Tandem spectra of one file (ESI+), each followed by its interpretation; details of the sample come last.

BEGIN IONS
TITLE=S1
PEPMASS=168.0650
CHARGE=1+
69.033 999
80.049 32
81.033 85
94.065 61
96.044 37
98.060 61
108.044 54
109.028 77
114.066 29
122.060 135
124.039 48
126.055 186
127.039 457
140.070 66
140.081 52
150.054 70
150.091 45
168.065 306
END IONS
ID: Ion formula C8H10NO3+; adduct and structure open. RT 0.0 min.
Assigned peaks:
- 168.065 precursor
- 150.054 C8H8NO2+ (H2O lost)
- 140.070 C7H10NO2+ (CO lost)
- 127.039 C6H7O3+ (C2H3N lost)
- 126.055 C6H8NO2+ (C2H2O lost)
- 124.039 C6H6NO2+ (C2H4O lost)
- 122.060 C7H8NO+ (CH2O2 lost)
- 109.028 C6H5O2+ (C2H5NO lost)
- 108.044 C6H6NO+ (C2H4O2 lost)
- 98.060 C5H8NO+ (C3H2O2 lost)
- 94.065 C6H8N+ (C2H2O3 lost)
- 81.033 C5H5O+ (C3H5NO2 lost)
- 69.033 C4H5O+ (C4H5NO2 lost)

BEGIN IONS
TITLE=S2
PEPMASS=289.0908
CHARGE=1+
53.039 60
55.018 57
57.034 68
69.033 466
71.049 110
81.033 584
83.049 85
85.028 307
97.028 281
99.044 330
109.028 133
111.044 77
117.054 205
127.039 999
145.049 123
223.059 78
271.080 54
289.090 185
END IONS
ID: Ion formula C12H17O8+; adduct and structure open. RT 0.1 min.
Assigned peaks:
- 289.090 precursor
- 271.080 C12H15O7+ (H2O lost)
- 223.059 C11H11O5+ (CH6O3 lost)
- 145.049 C6H9O4+ (C6H8O4 lost)
- 127.039 C6H7O3+ (C6H10O5 lost)
- 117.054 C5H9O3+ (C7H8O5 lost)
- 111.044 C6H7O2+ (C6H10O6 lost)
- 109.028 C6H5O2+ (C6H12O6 lost)
- 99.044 C5H7O2+ (C7H10O6 lost)
- 97.028 C5H5O2+ (C7H12O6 lost)
- 85.028 C4H5O2+
- 83.049 C5H7O+
- 81.033 C5H5O+
- 71.049 C4H7O+
- 69.033 C4H5O+
- 57.034 C3H5O+
- 55.018 C3H3O+
- 53.039 C4H5+

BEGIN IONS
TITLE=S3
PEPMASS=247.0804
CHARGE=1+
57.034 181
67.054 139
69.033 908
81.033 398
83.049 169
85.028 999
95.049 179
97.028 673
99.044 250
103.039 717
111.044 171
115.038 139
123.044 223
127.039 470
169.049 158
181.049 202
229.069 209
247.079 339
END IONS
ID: Ion formula C10H15O7+; adduct and structure open. RT 0.1 min.
Assigned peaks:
- 247.079 precursor
- 181.049 C9H9O4+ (CH6O3 lost)
- 169.049 C8H9O4+ (C2H6O3 lost)
- 127.039 C6H7O3+ (C4H8O4 lost)
- 123.044 C7H7O2+ (C3H8O5 lost)
- 115.038 C5H7O3+ (C5H8O4 lost)
- 111.044 C6H7O2+ (C4H8O5 lost)
- 103.039 C4H7O3+ (C6H8O4 lost)
- 99.044 C5H7O2+ (C5H8O5 lost)
- 97.028 C5H5O2+ (C5H10O5 lost)
- 95.049 C6H7O+ (C4H8O6 lost)
- 85.028 C4H5O2+ (C6H10O5 lost)
- 83.049 C5H7O+ (C5H8O6 lost)
- 81.033 C5H5O+ (C5H10O6 lost)
- 69.033 C4H5O+ (C6H10O6 lost)
- 67.054 C5H7+ (C5H8O7 lost)
- 57.034 C3H5O+ (C7H10O6 lost)

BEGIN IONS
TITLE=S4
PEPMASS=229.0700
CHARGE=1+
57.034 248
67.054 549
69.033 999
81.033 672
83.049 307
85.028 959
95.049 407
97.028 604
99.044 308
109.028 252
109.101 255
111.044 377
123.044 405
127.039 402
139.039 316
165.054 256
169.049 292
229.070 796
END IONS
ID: Ion formula C10H13O6+; adduct and structure open. RT 0.1 min.
Assigned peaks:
- 229.070 precursor
- 169.049 C8H9O4+ (C2H4O2 lost)
- 165.054 C9H9O3+ (CH2O2 + H2O lost)
- 139.039 C7H7O3+ (C3H6O3 lost)
- 127.039 C6H7O3+ (C4H6O3 lost)
- 123.044 C7H7O2+ (C3H6O4 lost)
- 111.044 C6H7O2+ (C4H6O4 lost)
- 109.028 C6H5O2+ (C4H8O4 lost)
- 99.044 C5H7O2+ (C5H6O4 lost)
- 97.028 C5H5O2+ (C5H8O4 lost)
- 95.049 C6H7O+ (C4H6O5 lost)
- 85.028 C4H5O2+ (C6H8O4 lost)
- 83.049 C5H7O+ (C5H6O5 lost)
- 81.033 C5H5O+ (C5H8O5 lost)
- 69.033 C4H5O+ (C6H8O5 lost)
- 67.054 C5H7+ (C5H6O6 lost)
- 57.034 C3H5O+ (C7H8O5 lost)

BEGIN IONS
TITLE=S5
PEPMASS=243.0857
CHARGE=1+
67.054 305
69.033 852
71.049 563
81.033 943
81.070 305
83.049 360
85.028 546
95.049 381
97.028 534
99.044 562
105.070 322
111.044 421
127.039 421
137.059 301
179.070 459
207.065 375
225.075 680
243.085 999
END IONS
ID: Ion formula C11H15O6+; adduct and structure open. RT 0.1 min.
Assigned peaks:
- 243.085 precursor
- 225.075 C11H13O5+ (H2O lost)
- 207.065 C11H11O4+ (2 H2O lost)
- 179.070 C10H11O3+ (CH2O2 + H2O lost)
- 137.059 C8H9O2+ (C3H6O4 lost)
- 127.039 C6H7O3+ (C5H8O3 lost)
- 111.044 C6H7O2+ (C5H8O4 lost)
- 105.070 C8H9+ (C3H6O6 lost)
- 99.044 C5H7O2+ (C6H8O4 lost)
- 97.028 C5H5O2+ (C6H10O4 lost)
- 95.049 C6H7O+ (C5H8O5 lost)
- 85.028 C4H5O2+ (C7H10O4 lost)
- 83.049 C5H7O+ (C6H8O5 lost)
- 81.070 C6H9+ (C5H6O6 lost)
- 81.033 C5H5O+ (C6H10O5 lost)
- 71.049 C4H7O+ (C7H8O5 lost)
- 69.033 C4H5O+ (C7H10O5 lost)
- 67.054 C5H7+ (C6H8O6 lost)

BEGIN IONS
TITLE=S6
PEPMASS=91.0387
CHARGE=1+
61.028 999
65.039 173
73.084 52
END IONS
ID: C3H7O3+; most likely C3H6O3 as [M+H]+. No structure assigned. RT 0.1 min.
Assigned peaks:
- 61.028 C2H5O2+ (CH2O lost)
Candidates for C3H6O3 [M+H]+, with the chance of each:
- 3-hydroxypropionic acid, O=C(O)CCO (16%)
- Dihydroxyacetone, O=C(CO)CO (4%)
- something else (80%)

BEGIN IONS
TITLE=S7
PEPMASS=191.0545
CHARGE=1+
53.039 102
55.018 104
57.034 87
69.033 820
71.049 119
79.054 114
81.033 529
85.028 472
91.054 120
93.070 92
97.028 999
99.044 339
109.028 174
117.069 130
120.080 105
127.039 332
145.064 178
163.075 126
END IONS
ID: Ion C7H11O6+; neutral C7H10O6, RDBE 3; structure open. RT 0.1 min.
Assigned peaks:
- 127.039 C6H7O3+ (CH2O2 + H2O lost)
- 109.028 C6H5O2+ (CH6O4 lost)
- 99.044 C5H7O2+ (C2H4O4 lost)
- 97.028 C5H5O2+ (C2H6O4 lost)
- 85.028 C4H5O2+ (C3H6O4 lost)
- 81.033 C5H5O+ (C2H6O5 lost)
- 79.054 C6H7+ (CH4O6 lost)
- 71.049 C4H7O+ (C3H4O5 lost)
- 69.033 C4H5O+ (C3H6O5 lost)
- 57.034 C3H5O+ (C4H6O5 lost)
- 55.018 C3H3O+ (C4H8O5 lost)
- 53.039 C4H5+ (C3H6O6 lost)

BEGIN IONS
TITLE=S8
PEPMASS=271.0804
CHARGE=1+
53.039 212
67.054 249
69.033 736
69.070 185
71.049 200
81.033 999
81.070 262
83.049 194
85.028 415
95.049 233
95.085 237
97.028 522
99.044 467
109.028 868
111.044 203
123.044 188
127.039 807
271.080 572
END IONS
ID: Ion formula C12H15O7+; adduct and structure open. RT 0.1 min.
Assigned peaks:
- 271.080 precursor
- 127.039 C6H7O3+ (C6H8O4 lost)
- 123.044 C7H7O2+ (C5H8O5 lost)
- 111.044 C6H7O2+ (C6H8O5 lost)
- 109.028 C6H5O2+ (C6H10O5 lost)
- 99.044 C5H7O2+ (C7H8O5 lost)
- 97.028 C5H5O2+ (C7H10O5 lost)
- 95.085 C7H11+ (C5H4O7 lost)
- 95.049 C6H7O+ (C6H8O6 lost)
- 85.028 C4H5O2+ (C8H10O5 lost)
- 83.049 C5H7O+ (C7H8O6 lost)
- 81.070 C6H9+ (C6H6O7 lost)
- 81.033 C5H5O+ (C7H10O6 lost)
- 71.049 C4H7O+
- 69.070 C5H9+
- 69.033 C4H5O+
- 67.054 C5H7+
- 53.039 C4H5+

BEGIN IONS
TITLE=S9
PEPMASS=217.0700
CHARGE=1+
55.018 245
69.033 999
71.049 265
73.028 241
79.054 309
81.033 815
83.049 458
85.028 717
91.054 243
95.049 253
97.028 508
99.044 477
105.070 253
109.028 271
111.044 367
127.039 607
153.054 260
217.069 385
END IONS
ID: C9H13O6+ fits the precursor and fragments; [M+H]+ of C9H12O6. Structure not assigned. RT 0.1 min.
Assigned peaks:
- 217.069 precursor
- 153.054 C8H9O3+ (CH2O2 + H2O lost)
- 127.039 C6H7O3+ (C3H6O3 lost)
- 111.044 C6H7O2+ (C3H6O4 lost)
- 109.028 C6H5O2+ (C3H8O4 lost)
- 105.070 C8H9+ (CH4O6 lost)
- 99.044 C5H7O2+ (C4H6O4 lost)
- 97.028 C5H5O2+ (C4H8O4 lost)
- 95.049 C6H7O+ (C3H6O5 lost)
- 91.054 C7H7+ (C2H6O6 lost)
- 85.028 C4H5O2+ (C5H8O4 lost)
- 83.049 C5H7O+ (C4H6O5 lost)
- 81.033 C5H5O+ (C4H8O5 lost)
- 79.054 C6H7+ (C3H6O6 lost)
- 73.028 C3H5O2+ (C6H8O4 lost)
- 71.049 C4H7O+ (C5H6O5 lost)
- 69.033 C4H5O+ (C5H8O5 lost)
- 55.018 C3H3O+ (C6H10O5 lost)

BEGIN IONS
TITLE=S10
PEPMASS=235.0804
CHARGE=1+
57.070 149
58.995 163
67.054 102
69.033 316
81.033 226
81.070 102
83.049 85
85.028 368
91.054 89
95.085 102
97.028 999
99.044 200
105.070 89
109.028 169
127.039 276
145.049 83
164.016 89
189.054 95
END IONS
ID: Best ion formula, uncertain: C9H15O7+. RT 0.1 min.
Assigned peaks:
- 145.049 C6H9O4+ (C3H6O3 lost)
- 127.039 C6H7O3+ (C3H8O4 lost)
- 109.028 C6H5O2+ (C3H10O5 lost)
- 105.070 C8H9+ (CH6O7 lost)
- 99.044 C5H7O2+ (C4H8O5 lost)
- 97.028 C5H5O2+ (C4H10O5 lost)
- 95.085 C7H11+ (C2H4O7 lost)
- 91.054 C7H7+ (C2H8O7 lost)
- 85.028 C4H5O2+ (C5H10O5 lost)
- 83.049 C5H7O+ (C4H8O6 lost)
- 81.070 C6H9+ (C3H6O7 lost)
- 81.033 C5H5O+ (C4H10O6 lost)
- 69.033 C4H5O+ (C5H10O6 lost)
- 67.054 C5H7+ (C4H8O7 lost)
- 57.070 C4H9+ (C5H6O7 lost)

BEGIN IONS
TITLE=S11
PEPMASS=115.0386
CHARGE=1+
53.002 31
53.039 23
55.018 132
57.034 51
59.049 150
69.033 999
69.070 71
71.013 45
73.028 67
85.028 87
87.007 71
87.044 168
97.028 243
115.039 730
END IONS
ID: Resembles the [M+H]+ spectrum of Phloroglucinol (Oc1cc(O)cc(O)c1, m/z 127.0390); the precursor differs by -C. Ion C5H7O3+, neutral C5H6O3. The link is tentative. RT 0.1 min.
Assigned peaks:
- 115.039 precursor
- 97.028 C5H5O2+ (H2O lost)
- 87.044 C4H7O2+ (CO lost)
- 69.033 C4H5O+ (CH2O2 lost)
- 59.049 C3H7O+ (C2O2 lost)
- 57.034 C3H5O+ (C2H2O2 lost)
- 55.018 C3H3O+ (C2H4O2 lost)
- 53.039 C4H5+ (CH2O3 lost)

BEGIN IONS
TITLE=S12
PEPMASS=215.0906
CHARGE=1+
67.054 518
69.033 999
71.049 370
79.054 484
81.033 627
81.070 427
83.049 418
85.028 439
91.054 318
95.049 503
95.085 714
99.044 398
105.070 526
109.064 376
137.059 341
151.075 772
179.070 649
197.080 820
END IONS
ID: C10H15O5+; most likely C10H14O5 as [M+H]+. No structure assigned. RT 0.1 min.
Assigned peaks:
- 197.080 C10H13O4+ (H2O lost)
- 179.070 C10H11O3+ (2 H2O lost)
- 151.075 C9H11O2+ (CH2O2 + H2O lost)
- 137.059 C8H9O2+ (C2H6O3 lost)
- 109.064 C7H9O+ (C3H6O4 lost)
- 105.070 C8H9+ (C2H6O5 lost)
- 99.044 C5H7O2+ (C5H8O3 lost)
- 95.085 C7H11+ (C3H4O5 lost)
- 95.049 C6H7O+ (C4H8O4 lost)
- 91.054 C7H7+ (C3H8O5 lost)
- 85.028 C4H5O2+ (C6H10O3 lost)
- 83.049 C5H7O+ (C5H8O4 lost)
- 81.070 C6H9+ (C4H6O5 lost)
- 81.033 C5H5O+ (C5H10O4 lost)
- 79.054 C6H7+ (C4H8O5 lost)
- 71.049 C4H7O+ (C6H8O4 lost)
- 69.033 C4H5O+ (C6H10O4 lost)
- 67.054 C5H7+ (C5H8O5 lost)

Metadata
Sample origin: Mus musculus
MS platform: Q Exactive
This injection: method: C8 reverse phase, positive ESI, Q Exactive Plus, ddMS2; material: stomach tissue
Dataset: Mice GIMap Stomach Positive
